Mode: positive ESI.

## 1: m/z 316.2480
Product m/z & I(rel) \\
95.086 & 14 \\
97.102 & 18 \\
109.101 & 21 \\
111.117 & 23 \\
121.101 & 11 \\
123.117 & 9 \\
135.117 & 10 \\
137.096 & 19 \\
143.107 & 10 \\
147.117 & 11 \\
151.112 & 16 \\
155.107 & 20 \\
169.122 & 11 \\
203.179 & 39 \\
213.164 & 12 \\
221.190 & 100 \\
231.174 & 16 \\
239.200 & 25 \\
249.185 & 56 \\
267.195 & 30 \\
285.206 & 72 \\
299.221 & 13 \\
Ion formula C17H34NO4+; adduct and structure open. Confidence 1.00. tR 611 s.
Peak assignments: 95.086: C7H11+ | 97.102: C7H13+ | 109.101: C8H13+ | 111.117: C8H15+ | 123.117: C9H15+ | 135.117: C10H15+ | 137.096: C9H13O+ | 143.107: C8H15O2+ | 147.117: C11H15+ | 151.112: C10H15O+ | 155.107: C9H15O2+ | 169.122: C10H17O2+ | 203.179: C15H23+ | 213.164: C16H21+ | 221.190: C15H25O+ (loss of C2H9NO3) | 231.174: C16H23O+ (loss of CH11NO3) | 239.200: C15H27O2+ (loss of C2H7NO2) | 249.185: C16H25O2+ (loss of CH9NO2) | 267.195: C16H27O3+ (loss of CH7NO) | 285.206: C16H29O4+ (loss of CH5N) | 299.221: C17H31O4+ (loss of NH3)

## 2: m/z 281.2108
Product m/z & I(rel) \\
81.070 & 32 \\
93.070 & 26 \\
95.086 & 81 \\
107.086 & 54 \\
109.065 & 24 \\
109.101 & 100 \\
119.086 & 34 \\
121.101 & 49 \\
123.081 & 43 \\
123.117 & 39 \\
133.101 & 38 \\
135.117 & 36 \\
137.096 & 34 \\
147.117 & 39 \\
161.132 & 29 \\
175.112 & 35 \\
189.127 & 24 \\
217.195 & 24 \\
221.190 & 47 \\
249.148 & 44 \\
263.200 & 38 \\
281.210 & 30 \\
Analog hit: 5-hydroxyculmorin | CC1(C)C(O)CCC2(C)C3C(O)CC2(C)C(O)C31 | [M+H-H2O]+ | delta +44.0262 | +C2H4O. That gives C17H29O3+. The link is tentative. tR 596 s.
Peak assignments: 81.070: C6H9+ | 93.070: C7H9+ | 95.086: C7H11+ | 107.086: C8H11+ | 109.065: C7H9O+ | 109.101: C8H13+ | 119.086: C9H11+ | 123.117: C9H15+ | 135.117: C10H15+ | 137.096: C9H13O+ | 147.117: C11H15+ | 161.132: C12H17+ | 221.190: C15H25O+ (loss of C2H4O2) | 281.210: precursor

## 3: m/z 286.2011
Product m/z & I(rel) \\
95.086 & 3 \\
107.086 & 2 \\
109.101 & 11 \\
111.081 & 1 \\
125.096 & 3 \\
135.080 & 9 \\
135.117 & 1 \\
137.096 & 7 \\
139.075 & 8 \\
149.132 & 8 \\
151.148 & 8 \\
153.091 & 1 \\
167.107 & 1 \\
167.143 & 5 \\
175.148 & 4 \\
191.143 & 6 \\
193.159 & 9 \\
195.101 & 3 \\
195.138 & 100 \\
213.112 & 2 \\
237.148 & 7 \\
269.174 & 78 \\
Ion formula C15H28NO4+; adduct and structure open. Confidence 1.00. tR 583 s.
Peak assignments: 109.101: C8H13+ | 135.080: C9H11O+ | 137.096: C9H13O+ | 139.075: C8H11O2+ | 149.132: C11H17+ | 151.148: C11H19+ | 167.143: C11H19O+ | 191.143: C13H19O+ (loss of C2H9NO3) | 193.159: C13H21O+ (loss of C2H7NO3) | 195.138: C12H19O2+ (loss of C3H9NO2) | 237.148: C14H21O3+ (loss of CH7NO) | 269.174: C15H25O4+ (loss of NH3)

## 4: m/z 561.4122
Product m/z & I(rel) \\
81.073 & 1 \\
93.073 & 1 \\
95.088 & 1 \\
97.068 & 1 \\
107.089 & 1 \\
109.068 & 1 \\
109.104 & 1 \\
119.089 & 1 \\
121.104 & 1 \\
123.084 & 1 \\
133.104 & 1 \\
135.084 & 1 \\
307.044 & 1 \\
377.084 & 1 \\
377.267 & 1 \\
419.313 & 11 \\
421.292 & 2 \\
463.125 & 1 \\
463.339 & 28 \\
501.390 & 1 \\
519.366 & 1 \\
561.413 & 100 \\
Not annotated. tR 595 s.

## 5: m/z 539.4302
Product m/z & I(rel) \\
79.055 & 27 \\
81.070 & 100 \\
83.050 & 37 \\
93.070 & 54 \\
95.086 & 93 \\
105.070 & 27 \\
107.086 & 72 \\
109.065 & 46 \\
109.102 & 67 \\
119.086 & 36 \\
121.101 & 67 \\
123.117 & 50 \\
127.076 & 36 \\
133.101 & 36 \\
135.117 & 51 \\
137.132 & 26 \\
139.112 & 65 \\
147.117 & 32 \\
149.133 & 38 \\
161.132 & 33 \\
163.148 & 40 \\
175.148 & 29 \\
Formula only (level 4): C32H58O6, [M+H]+. tR 606 s.
Peak assignments: 79.055: C6H7+ | 81.070: C6H9+ | 83.050: C5H7O+ | 93.070: C7H9+ | 95.086: C7H11+ | 105.070: C8H9+ | 107.086: C8H11+ | 109.065: C7H9O+ | 109.102: C8H13+ | 119.086: C9H11+ | 123.117: C9H15+ | 127.076: C7H11O2+ | 135.117: C10H15+ | 137.132: C10H17+ | 139.112: C9H15O+ | 147.117: C11H15+ | 149.133: C11H17+ | 161.132: C12H17+ | 163.148: C12H19+ | 175.148: C13H19+

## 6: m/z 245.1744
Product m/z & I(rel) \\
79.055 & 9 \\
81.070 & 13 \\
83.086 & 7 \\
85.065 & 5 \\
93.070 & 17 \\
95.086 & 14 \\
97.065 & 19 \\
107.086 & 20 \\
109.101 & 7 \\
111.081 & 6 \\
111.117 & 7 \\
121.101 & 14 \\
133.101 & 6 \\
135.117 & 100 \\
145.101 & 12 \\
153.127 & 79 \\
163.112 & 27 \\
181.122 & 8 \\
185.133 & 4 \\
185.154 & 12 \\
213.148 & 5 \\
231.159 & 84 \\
C13H25O4+; most likely C13H24O4 as [M+H]+. No structure assigned. Likely class: Fatty Acyls. Confidence 0.99. tR 605 s.
Ranked candidates for C13H24O4 [M+H]+: Dimethyl undecanedioate, COC(=O)CCCCCCCCCC(=O)OC: 14% | 12-methoxy-12-oxododecanoic acid, COC(=O)CCCCCCCCCCC(=O)O: 4% | not listed: 82%
Peak assignments: 79.055: C6H7+ | 81.070: C6H9+ | 83.086: C6H11+ | 85.065: C5H9O+ | 93.070: C7H9+ | 95.086: C7H11+ | 97.065: C6H9O+ | 107.086: C8H11+ | 109.101: C8H13+ | 111.081: C7H11O+ | 111.117: C8H15+ | 135.117: C10H15+ | 145.101: C11H13+ | 153.127: C10H17O+ (loss of C3H8O3) | 163.112: C11H15O+ (loss of C2H10O3) | 181.122: C11H17O2+ (loss of C2H8O2) | 185.154: C11H21O2+ (loss of C2H4O2) | 231.159: C12H23O4+ (loss of CH2)

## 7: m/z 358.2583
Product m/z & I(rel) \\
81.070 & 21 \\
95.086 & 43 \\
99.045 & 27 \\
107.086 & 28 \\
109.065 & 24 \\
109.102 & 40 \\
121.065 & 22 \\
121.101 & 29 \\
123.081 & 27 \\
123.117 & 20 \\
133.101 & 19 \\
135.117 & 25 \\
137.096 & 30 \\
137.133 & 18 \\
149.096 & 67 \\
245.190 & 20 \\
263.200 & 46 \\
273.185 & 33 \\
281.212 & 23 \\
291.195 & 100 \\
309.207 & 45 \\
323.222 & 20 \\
Ion formula C19H36NO5+; adduct and structure open. Confidence 1.00. tR 591 s.
Peak assignments: 81.070: C6H9+ | 95.086: C7H11+ | 99.045: C5H7O2+ | 107.086: C8H11+ | 109.065: C7H9O+ | 109.102: C8H13+ | 121.065: C8H9O+ | 123.117: C9H15+ | 135.117: C10H15+ | 137.096: C9H13O+ | 137.133: C10H17+ | 149.096: C10H13O+ | 245.190: C17H25O+ | 263.200: C17H27O2+ (loss of C2H9NO3) | 273.185: C18H25O2+ (loss of CH11NO3) | 281.212: C17H29O3+ (loss of C2H7NO2) | 291.195: C18H27O3+ (loss of CH9NO2) | 309.207: C18H29O4+ (loss of CH7NO) | 323.222: C19H31O4+ (loss of H2O + NH3)

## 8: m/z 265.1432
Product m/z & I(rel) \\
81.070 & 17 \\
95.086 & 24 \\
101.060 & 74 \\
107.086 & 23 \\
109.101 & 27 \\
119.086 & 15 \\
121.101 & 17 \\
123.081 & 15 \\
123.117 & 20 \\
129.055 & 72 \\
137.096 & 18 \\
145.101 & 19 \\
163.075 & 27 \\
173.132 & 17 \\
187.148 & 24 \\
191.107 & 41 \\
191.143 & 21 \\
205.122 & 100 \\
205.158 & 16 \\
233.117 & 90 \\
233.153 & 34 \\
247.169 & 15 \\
C15H21O4+; most likely C15H20O4 as [M+H]+. No structure assigned. Confidence 0.99. tR 602 s.
Peak assignments: 81.070: C6H9+ | 95.086: C7H11+ | 101.060: C5H9O2+ | 107.086: C8H11+ | 109.101: C8H13+ | 119.086: C9H11+ | 123.117: C9H15+ | 129.055: C6H9O3+ | 137.096: C9H13O+ | 145.101: C11H13+ | 163.075: C10H11O2+ | 173.132: C13H17+ (loss of C2H4O4) | 187.148: C14H19+ (loss of CH2O4) | 191.107: C12H15O2+ (loss of C3H6O2) | 191.143: C13H19O+ (loss of C2H2O3) | 205.122: C13H17O2+ (loss of C2H4O2) | 233.117: C14H17O3+ (loss of CH4O)

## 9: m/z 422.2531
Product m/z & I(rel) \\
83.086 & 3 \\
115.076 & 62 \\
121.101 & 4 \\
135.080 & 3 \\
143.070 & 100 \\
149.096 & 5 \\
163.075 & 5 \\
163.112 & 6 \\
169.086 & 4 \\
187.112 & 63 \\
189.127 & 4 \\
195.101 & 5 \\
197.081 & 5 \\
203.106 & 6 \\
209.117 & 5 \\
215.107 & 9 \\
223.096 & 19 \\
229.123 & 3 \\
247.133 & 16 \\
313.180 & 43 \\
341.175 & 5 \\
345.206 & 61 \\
C23H36NO6+; most likely C23H32O6 as [M+NH4]+. No structure assigned. Confidence 0.98. tR 625 s.
Peak assignments: 115.076: C6H11O2+ | 143.070: C7H11O3+ | 149.096: C10H13O+ | 163.075: C10H11O2+ | 163.112: C11H15O+ | 169.086: C9H13O3+ | 187.112: C13H15O+ | 189.127: C13H17O+ | 195.101: C11H15O3+ | 197.081: C10H13O4+ | 203.106: C13H15O2+ | 209.117: C12H17O3+ | 215.107: C14H15O2+ | 223.096: C12H15O4+ | 247.133: C15H19O3+ | 313.180: C20H25O3+ | 341.175: C21H25O4+ (loss of C2H11NO2) | 345.206: C21H29O4+ (loss of C2H7NO2)

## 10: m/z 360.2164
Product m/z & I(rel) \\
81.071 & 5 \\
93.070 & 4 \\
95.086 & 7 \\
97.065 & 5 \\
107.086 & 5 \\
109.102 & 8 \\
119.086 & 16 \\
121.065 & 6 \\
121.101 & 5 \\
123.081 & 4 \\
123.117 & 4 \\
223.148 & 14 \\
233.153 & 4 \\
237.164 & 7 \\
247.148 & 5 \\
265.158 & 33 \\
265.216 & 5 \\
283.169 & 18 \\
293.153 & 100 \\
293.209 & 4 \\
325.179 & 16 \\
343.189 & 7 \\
C21H30NO4+; most likely C21H26O4 as [M+NH4]+. No structure assigned. Confidence 0.96. tR 592 s.
Peak assignments: 81.071: C6H9+ | 95.086: C7H11+ | 97.065: C6H9O+ | 107.086: C8H11+ | 109.102: C8H13+ | 119.086: C9H11+ | 121.065: C8H9O+ | 123.117: C9H15+ | 223.148: C17H19+ | 233.153: C15H21O2+ | 237.164: C18H21+ | 247.148: C19H19+ | 265.158: C19H21O+ (loss of C2H9NO3) | 293.153: C20H21O2+ (loss of CH9NO2)

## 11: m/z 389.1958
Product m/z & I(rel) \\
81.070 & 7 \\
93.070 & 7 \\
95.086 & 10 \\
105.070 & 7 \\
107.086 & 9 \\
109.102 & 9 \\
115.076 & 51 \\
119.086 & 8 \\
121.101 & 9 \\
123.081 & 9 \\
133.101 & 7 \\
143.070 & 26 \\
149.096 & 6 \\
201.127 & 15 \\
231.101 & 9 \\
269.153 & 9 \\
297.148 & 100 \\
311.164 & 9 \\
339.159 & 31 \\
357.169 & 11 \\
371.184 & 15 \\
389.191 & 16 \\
Ion formula C22H29O6+; adduct and structure open. Confidence 1.00. tR 593 s.
Peak assignments: 81.070: C6H9+ | 93.070: C7H9+ | 95.086: C7H11+ | 105.070: C8H9+ | 107.086: C8H11+ | 109.102: C8H13+ | 115.076: C6H11O2+ | 119.086: C9H11+ | 143.070: C7H11O3+ | 149.096: C10H13O+ | 201.127: C14H17O+ | 231.101: C14H15O3+ | 269.153: C18H21O2+ | 297.148: C19H21O3+ (loss of C3H8O3) | 311.164: C20H23O3+ (loss of C2H6O3) | 339.159: C21H23O4+ (loss of CH6O2) | 357.169: C21H25O5+ (loss of CH4O)

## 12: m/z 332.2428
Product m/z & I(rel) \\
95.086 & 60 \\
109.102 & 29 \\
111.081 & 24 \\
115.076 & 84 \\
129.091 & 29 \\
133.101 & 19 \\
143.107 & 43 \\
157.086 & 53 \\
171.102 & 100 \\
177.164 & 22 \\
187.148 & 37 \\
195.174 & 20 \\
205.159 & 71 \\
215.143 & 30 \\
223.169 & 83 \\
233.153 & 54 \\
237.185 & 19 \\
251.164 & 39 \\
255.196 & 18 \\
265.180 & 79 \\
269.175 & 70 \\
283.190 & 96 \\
Ion formula C17H34NO5+; adduct and structure open. Likely class: Fatty Acyls. Confidence 0.99. tR 615 s.
Peak assignments: 95.086: C7H11+ | 109.102: C8H13+ | 111.081: C7H11O+ | 115.076: C6H11O2+ | 129.091: C7H13O2+ | 143.107: C8H15O2+ | 157.086: C8H13O3+ | 171.102: C9H15O3+ | 177.164: C13H21+ | 187.148: C14H19+ | 195.174: C13H23O+ | 205.159: C14H21O+ | 215.143: C15H19O+ | 223.169: C14H23O2+ | 233.153: C15H21O2+ (loss of C2H13NO3) | 237.185: C15H25O2+ (loss of C2H9NO3) | 251.164: C15H23O3+ (loss of C2H11NO2) | 255.196: C15H27O3+ (loss of C2H7NO2) | 265.180: C16H25O3+ (loss of CH9NO2) | 269.175: C15H25O4+ (loss of C2H9NO) | 283.190: C16H27O4+ (loss of CH7NO)

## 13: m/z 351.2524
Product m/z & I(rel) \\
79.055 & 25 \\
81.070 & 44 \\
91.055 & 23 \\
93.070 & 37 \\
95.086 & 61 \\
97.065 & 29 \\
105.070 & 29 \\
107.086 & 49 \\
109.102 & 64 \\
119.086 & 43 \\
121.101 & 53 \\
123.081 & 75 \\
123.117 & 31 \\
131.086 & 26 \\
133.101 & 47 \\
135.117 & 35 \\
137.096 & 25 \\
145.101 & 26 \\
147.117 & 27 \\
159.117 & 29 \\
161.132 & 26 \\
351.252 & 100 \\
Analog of Oxandrolone (CC12COC(=O)CC1CCC1C2CCC2(C)C1CCC2(C)O); mass difference +44.0262, +C2H4O. Ion C21H35O4+, neutral C21H34O4. The scaffold is a hypothesis. tR 617 s.
Peak assignments: 79.055: C6H7+ | 81.070: C6H9+ | 91.055: C7H7+ | 93.070: C7H9+ | 95.086: C7H11+ | 97.065: C6H9O+ | 105.070: C8H9+ | 107.086: C8H11+ | 109.102: C8H13+ | 119.086: C9H11+ | 123.117: C9H15+ | 131.086: C10H11+ | 135.117: C10H15+ | 137.096: C9H13O+ | 145.101: C11H13+ | 147.117: C11H15+ | 159.117: C12H15+ | 351.252: precursor

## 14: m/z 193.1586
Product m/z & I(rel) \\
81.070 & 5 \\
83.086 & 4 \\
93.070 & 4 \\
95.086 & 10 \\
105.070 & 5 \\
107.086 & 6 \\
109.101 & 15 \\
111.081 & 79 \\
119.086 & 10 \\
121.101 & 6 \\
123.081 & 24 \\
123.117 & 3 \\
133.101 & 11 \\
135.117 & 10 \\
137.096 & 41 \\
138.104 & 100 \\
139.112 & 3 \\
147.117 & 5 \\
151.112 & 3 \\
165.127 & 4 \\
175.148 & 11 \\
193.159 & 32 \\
Ion formula C13H21O+; adduct and structure open. Confidence 1.00. tR 603 s.
Peak assignments: 81.070: C6H9+ | 83.086: C6H11+ | 93.070: C7H9+ | 95.086: C7H11+ (loss of C6H10O) | 105.070: C8H9+ (loss of C5H12O) | 107.086: C8H11+ (loss of C5H10O) | 109.101: C8H13+ (loss of C5H8O) | 111.081: C7H11O+ (loss of C6H10) | 119.086: C9H11+ (loss of C4H10O) | 135.117: C10H15+ (loss of C3H6O) | 137.096: C9H13O+ (loss of C4H8) | 147.117: C11H15+ (loss of C2H6O) | 165.127: C11H17O+ (loss of C2H4) | 175.148: C13H19+ (loss of H2O) | 193.159: precursor

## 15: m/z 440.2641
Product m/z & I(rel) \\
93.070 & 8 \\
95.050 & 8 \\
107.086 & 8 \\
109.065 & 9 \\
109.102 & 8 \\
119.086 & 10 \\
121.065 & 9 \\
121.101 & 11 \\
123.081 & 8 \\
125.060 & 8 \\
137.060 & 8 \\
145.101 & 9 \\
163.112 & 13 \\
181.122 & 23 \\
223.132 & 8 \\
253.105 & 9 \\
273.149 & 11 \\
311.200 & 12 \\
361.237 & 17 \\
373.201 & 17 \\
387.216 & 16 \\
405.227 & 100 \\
C23H38NO7+; most likely C23H34O7 as [M+NH4]+. No structure assigned. Confidence 0.99. tR 585 s.
Peak assignments: 93.070: C7H9+ | 95.050: C6H7O+ | 107.086: C8H11+ | 109.065: C7H9O+ | 109.102: C8H13+ | 119.086: C9H11+ | 121.065: C8H9O+ | 125.060: C7H9O2+ | 137.060: C8H9O2+ | 145.101: C11H13+ | 163.112: C11H15O+ | 181.122: C11H17O2+ | 311.200: C21H27O2+ | 361.237: C22H33O4+ (loss of CH5NO3) | 373.201: C22H29O5+ (loss of CH9NO2) | 405.227: C23H33O6+ (loss of H2O + NH3)

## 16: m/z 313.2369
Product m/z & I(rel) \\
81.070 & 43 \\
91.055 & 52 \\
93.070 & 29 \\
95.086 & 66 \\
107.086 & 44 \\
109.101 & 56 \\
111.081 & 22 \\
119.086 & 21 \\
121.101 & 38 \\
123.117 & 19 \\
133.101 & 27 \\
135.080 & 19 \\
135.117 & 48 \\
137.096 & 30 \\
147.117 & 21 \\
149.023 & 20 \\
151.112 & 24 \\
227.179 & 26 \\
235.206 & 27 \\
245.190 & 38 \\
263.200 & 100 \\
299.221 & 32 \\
Ion formula C18H33O4+; adduct and structure open. Confidence 1.00. tR 626 s.
Peak assignments: 81.070: C6H9+ | 91.055: C7H7+ | 93.070: C7H9+ | 95.086: C7H11+ | 107.086: C8H11+ | 109.101: C8H13+ | 111.081: C7H11O+ | 119.086: C9H11+ | 123.117: C9H15+ | 135.080: C9H11O+ | 135.117: C10H15+ | 137.096: C9H13O+ | 147.117: C11H15+ | 151.112: C10H15O+ | 227.179: C17H23+ (loss of CH10O4) | 235.206: C16H27O+ (loss of C2H6O3) | 245.190: C17H25O+ (loss of CH8O3) | 263.200: C17H27O2+ (loss of CH6O2) | 299.221: C17H31O4+ (loss of CH2)

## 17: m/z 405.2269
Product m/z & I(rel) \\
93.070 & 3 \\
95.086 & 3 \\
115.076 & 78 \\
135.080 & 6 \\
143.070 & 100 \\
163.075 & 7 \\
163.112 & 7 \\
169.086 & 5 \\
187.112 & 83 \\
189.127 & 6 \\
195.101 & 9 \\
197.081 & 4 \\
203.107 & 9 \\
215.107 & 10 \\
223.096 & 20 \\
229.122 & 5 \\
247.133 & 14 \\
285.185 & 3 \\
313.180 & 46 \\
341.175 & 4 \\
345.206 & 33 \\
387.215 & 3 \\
Ion formula C23H33O6+; adduct and structure open. Confidence 1.00. tR 625 s.
Peak assignments: 115.076: C6H11O2+ | 135.080: C9H11O+ | 143.070: C7H11O3+ | 163.075: C10H11O2+ | 163.112: C11H15O+ | 169.086: C9H13O3+ | 187.112: C13H15O+ | 189.127: C13H17O+ | 195.101: C11H15O3+ | 197.081: C10H13O4+ | 203.107: C13H15O2+ | 215.107: C14H15O2+ | 223.096: C12H15O4+ | 229.122: C15H17O2+ | 247.133: C15H19O3+ | 313.180: C20H25O3+ (loss of C3H8O3) | 345.206: C21H29O4+ (loss of C2H4O2)

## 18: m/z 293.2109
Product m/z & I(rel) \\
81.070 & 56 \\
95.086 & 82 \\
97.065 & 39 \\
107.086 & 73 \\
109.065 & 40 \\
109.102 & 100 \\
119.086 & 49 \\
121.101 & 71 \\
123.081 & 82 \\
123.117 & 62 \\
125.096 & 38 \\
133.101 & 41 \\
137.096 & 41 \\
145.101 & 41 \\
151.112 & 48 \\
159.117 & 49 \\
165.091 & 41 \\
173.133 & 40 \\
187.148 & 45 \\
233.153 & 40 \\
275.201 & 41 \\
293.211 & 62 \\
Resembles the [M+H]+ spectrum of 6-Oxocativic acid (CC1=CC(=O)C2C(C)(C)CCCC2(C)C1CCC(C)CC(=O)O, m/z 321.2424); the precursor differs by -C2H4. So [M+H]+ of C18H28O3. The formula is firmer than the structure. tR 586 s.
Peak assignments: 81.070: C6H9+ | 95.086: C7H11+ | 97.065: C6H9O+ | 107.086: C8H11+ | 109.065: C7H9O+ | 109.102: C8H13+ | 119.086: C9H11+ | 123.117: C9H15+ | 137.096: C9H13O+ | 145.101: C11H13+ | 151.112: C10H15O+ | 159.117: C12H15+ | 165.091: C10H13O2+ | 173.133: C13H17+ | 187.148: C14H19+ | 275.201: C18H27O2+ (loss of H2O) | 293.211: precursor

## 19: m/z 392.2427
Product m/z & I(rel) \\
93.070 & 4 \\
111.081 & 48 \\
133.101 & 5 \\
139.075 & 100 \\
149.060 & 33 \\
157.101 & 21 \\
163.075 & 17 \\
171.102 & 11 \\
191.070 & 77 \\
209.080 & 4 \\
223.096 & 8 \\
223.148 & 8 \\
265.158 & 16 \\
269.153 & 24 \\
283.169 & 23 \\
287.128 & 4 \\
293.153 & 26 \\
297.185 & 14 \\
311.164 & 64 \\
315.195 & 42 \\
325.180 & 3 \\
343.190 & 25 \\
C22H34NO5+; most likely C22H30O5 as [M+NH4]+. No structure assigned. Confidence 0.95. tR 623 s.
Ranked candidates for C22H30O5 [M+NH4]+: COC(=O)C(C(=O)OC)C(C)=CC=CC(=O)C=CC1C(C)=CCCC1(C)C: 9% | COC1=CC(C)C2CC3OC(=O)CC4C(C)=C(OC)CC(C2(C)C1=O)C34C: 4% | not listed: 87%
Peak assignments: 111.081: C7H11O+ | 139.075: C8H11O2+ | 149.060: C9H9O2+ | 157.101: C12H13+ | 163.075: C10H11O2+ | 171.102: C9H15O3+ | 191.070: C11H11O3+ | 209.080: C11H13O4+ | 223.096: C12H15O4+ | 265.158: C19H21O+ | 283.169: C19H23O2+ | 293.153: C20H21O2+ (loss of C2H13NO3) | 297.185: C20H25O2+ (loss of C2H9NO3) | 311.164: C20H23O3+ (loss of C2H11NO2) | 315.195: C20H27O3+ (loss of C2H7NO2) | 343.190: C21H27O4+ (loss of CH7NO)

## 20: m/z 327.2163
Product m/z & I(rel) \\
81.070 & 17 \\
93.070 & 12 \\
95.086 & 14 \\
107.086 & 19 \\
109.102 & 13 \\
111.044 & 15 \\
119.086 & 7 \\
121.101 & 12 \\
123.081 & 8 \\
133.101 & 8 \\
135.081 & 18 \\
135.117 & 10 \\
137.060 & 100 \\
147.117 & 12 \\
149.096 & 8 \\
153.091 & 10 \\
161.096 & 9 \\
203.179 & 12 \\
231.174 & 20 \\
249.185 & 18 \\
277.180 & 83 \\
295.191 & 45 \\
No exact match. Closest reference: methyl (2E,6E,10R)-10,11-dihydroxy-3,7,11-trimethyldodeca-2,6-dienoate, COC(=O)C=C(C)CCC=C(C)CCC(O)C(C)(C)O ([M+H]+ 285.2060), shifted by +42.0106 (+C2H2O). Formula C18H30O5, [M+H]+. The link is tentative. tR 598 s.
Peak assignments: 81.070: C6H9+ | 93.070: C7H9+ | 95.086: C7H11+ | 107.086: C8H11+ | 109.102: C8H13+ | 119.086: C9H11+ | 135.081: C9H11O+ | 135.117: C10H15+ | 137.060: C8H9O2+ | 147.117: C11H15+ | 149.096: C10H13O+ | 153.091: C9H13O2+ | 161.096: C11H13O+ | 231.174: C16H23O+ (loss of C2H8O4) | 249.185: C16H25O2+ (loss of C2H6O3) | 277.180: C17H25O3+ (loss of CH6O2) | 295.191: C17H27O4+ (loss of CH4O)

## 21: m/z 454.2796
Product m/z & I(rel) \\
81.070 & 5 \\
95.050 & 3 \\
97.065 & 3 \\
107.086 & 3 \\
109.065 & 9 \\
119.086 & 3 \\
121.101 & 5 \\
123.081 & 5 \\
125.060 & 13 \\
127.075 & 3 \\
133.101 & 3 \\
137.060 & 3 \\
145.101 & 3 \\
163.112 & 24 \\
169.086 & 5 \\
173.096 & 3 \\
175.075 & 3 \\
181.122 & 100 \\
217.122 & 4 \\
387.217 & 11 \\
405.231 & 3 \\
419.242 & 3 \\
C24H40NO7+; most likely C24H36O7 as [M+NH4]+. No structure assigned. Confidence 0.97. tR 584 s.
Peak assignments: 81.070: C6H9+ | 109.065: C7H9O+ | 125.060: C7H9O2+ | 163.112: C11H15O+ | 169.086: C9H13O3+ | 181.122: C11H17O2+ | 217.122: C14H17O2+ | 387.217: C23H31O5+ (loss of CH9NO2)

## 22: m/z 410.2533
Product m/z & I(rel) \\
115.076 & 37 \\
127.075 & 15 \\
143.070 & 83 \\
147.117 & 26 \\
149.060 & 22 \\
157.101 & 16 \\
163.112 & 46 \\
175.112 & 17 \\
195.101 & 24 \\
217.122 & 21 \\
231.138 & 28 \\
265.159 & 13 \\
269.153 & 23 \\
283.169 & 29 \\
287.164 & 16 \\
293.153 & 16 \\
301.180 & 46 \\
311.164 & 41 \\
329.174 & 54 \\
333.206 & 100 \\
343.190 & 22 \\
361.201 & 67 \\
C22H36NO6+; most likely C22H32O6 as [M+NH4]+. No structure assigned. Confidence 0.97. tR 605 s.
Peak assignments: 115.076: C6H11O2+ | 127.075: C7H11O2+ | 143.070: C7H11O3+ | 147.117: C11H15+ | 149.060: C9H9O2+ | 157.101: C12H13+ | 163.112: C11H15O+ | 175.112: C12H15O+ | 195.101: C11H15O3+ | 217.122: C14H17O2+ | 231.138: C15H19O2+ | 265.159: C19H21O+ | 283.169: C19H23O2+ | 293.153: C20H21O2+ | 301.180: C19H25O3+ | 311.164: C20H23O3+ (loss of C2H13NO3) | 329.174: C20H25O4+ (loss of C2H11NO2) | 333.206: C20H29O4+ (loss of C2H7NO2) | 343.190: C21H27O4+ (loss of CH9NO2) | 361.201: C21H29O5+ (loss of CH7NO)

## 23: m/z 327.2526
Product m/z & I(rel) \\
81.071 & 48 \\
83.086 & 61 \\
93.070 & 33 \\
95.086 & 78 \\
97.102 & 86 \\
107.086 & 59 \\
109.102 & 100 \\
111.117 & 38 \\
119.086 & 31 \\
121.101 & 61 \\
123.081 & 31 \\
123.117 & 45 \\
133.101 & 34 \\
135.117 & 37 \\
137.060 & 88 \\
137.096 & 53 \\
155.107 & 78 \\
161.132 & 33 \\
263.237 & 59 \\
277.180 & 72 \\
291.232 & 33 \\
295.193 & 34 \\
C19H35O4+; most likely C19H34O4 as [M+H]+. No structure assigned. Confidence 0.78. tR 605 s.
Peak assignments: 81.071: C6H9+ | 83.086: C6H11+ | 93.070: C7H9+ | 95.086: C7H11+ | 97.102: C7H13+ | 107.086: C8H11+ | 109.102: C8H13+ | 111.117: C8H15+ | 119.086: C9H11+ | 123.117: C9H15+ | 135.117: C10H15+ | 137.060: C8H9O2+ | 137.096: C9H13O+ | 155.107: C9H15O2+ | 161.132: C12H17+ | 263.237: C18H31O+ (loss of CH2O2 + H2O) | 291.232: C19H31O2+ (loss of 2 H2O)

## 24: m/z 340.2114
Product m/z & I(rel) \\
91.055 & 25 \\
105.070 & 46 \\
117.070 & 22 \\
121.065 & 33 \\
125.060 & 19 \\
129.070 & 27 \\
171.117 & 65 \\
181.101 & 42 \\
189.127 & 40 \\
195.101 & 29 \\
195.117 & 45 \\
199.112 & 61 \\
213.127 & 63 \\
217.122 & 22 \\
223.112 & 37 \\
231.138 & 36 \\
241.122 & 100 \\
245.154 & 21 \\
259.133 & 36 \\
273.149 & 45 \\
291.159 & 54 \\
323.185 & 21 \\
C18H30NO5+; most likely C18H26O5 as [M+NH4]+. No structure assigned. Confidence 0.99. tR 590 s.
Peak assignments: 91.055: C7H7+ | 105.070: C8H9+ | 117.070: C9H9+ | 121.065: C8H9O+ | 125.060: C7H9O2+ | 129.070: C10H9+ | 171.117: C13H15+ | 181.101: C14H13+ | 189.127: C13H17O+ | 195.101: C11H15O3+ | 195.117: C15H15+ | 213.127: C15H17O+ | 223.112: C16H15O+ | 231.138: C15H19O2+ | 241.122: C16H17O2+ (loss of C2H13NO3) | 245.154: C16H21O2+ (loss of C2H9NO3) | 259.133: C16H19O3+ (loss of C2H11NO2) | 273.149: C17H21O3+ (loss of CH9NO2) | 291.159: C17H23O4+ (loss of CH7NO) | 323.185: C18H27O5+ (loss of NH3)

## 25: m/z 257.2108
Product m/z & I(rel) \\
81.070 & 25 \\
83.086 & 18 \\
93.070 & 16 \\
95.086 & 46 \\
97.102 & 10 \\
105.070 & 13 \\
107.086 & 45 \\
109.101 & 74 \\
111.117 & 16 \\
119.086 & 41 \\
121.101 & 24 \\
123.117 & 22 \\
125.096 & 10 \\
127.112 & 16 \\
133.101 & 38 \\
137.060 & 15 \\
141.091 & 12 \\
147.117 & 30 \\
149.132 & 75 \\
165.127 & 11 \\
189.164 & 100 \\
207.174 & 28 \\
C15H29O3+; most likely C15H28O3 as [M+H]+. No structure assigned. Confidence 0.93. tR 614 s.
Peak assignments: 81.070: C6H9+ | 83.086: C6H11+ | 93.070: C7H9+ | 95.086: C7H11+ | 97.102: C7H13+ | 105.070: C8H9+ | 107.086: C8H11+ | 109.101: C8H13+ | 111.117: C8H15+ | 119.086: C9H11+ | 123.117: C9H15+ | 125.096: C8H13O+ | 127.112: C8H15O+ | 141.091: C8H13O2+ | 189.164: C14H21+ (loss of CH8O3) | 207.174: C14H23O+ (loss of CH6O2)

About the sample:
Source given for the study: environmental samples
MS platform: Q Exactive
This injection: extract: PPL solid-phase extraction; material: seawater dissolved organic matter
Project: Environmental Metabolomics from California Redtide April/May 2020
